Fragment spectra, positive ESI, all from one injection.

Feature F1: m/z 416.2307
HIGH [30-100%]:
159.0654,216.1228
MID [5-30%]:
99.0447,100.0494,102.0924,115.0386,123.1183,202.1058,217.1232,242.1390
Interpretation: C20H34NO8+; most likely C20H33NO8 as [M+H]+. No structure assigned. (p = 0.94). Retention 190 s.
Peak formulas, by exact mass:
- 242.1390 C12H20NO4+
- 216.1228 C10H18NO4+
- 202.1058 C9H16NO4+
- 159.0654 C7H11O4+
- 123.1183 C9H15+
- 115.0386 C5H7O3+
- 102.0924 C5H12NO+
- 99.0447 C5H7O2+
Chance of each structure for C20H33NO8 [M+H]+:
- COC(=O)CCC(=O)OCCN1C(C)(C)CC(OC(=O)CCC(=O)O)CC1(C)C (in silico), p=0.17
- none of these, p=0.83

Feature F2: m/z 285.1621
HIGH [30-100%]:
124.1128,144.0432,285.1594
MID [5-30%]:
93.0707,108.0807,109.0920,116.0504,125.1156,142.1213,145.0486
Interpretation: C17H21N2O2+; most likely C17H20N2O2 as [M+H]+. No structure assigned. (p = 0.92). Retention 202 s.
Peak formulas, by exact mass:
- 285.1594 C17H21N2O2+ (precursor)
- 144.0432 C9H6NO+
- 142.1213 C8H16NO+
- 124.1128 C8H14N+
- 116.0504 C8H6N+
- 108.0807 C7H10N+
- 93.0707 C7H9+
Chance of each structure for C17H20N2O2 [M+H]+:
- CN1C2CCC1CC(OC(=O)C1C=Nc3ccccc31)C2, p=0.48
- tropisetron, CN1C2CCC1CC(OC(=O)c1c[nH]c3ccccc13)C2, p=0.15
- CN1C2CCCC1(OC(=O)c1c[nH]c3ccccc13)CC2, p=0.03
- none of these, p=0.34

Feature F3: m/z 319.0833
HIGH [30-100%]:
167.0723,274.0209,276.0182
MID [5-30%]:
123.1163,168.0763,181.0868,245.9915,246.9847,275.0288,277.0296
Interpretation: C16H19BrN2, seen as [M+H]+; assigned to Brompheniramine, CN(C)CCC(c1ccc(Br)cc1)c1ccccn1. (p = 0.94). Retention 211 s.
Peak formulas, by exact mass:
- 277.0296 C13H14BrN2+
- 274.0209 C14H13BrN+
- 246.9847 C11H8BrN2+
- 245.9915 C12H9BrN+ from *C(c1ccc(Br)cc1)c1ccccn1
- 123.1163 C9H15+
Chance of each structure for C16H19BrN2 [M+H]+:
- Brompheniramine, CN(C)CCC(c1ccc(Br)cc1)c1ccccn1, p=0.94
- none of these, p=0.06

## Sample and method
Mass spectrometer: maXis
This injection: dose: 10 µM; extract: methanol; run type: standard
Title: NIH Pharmacologically Active Library
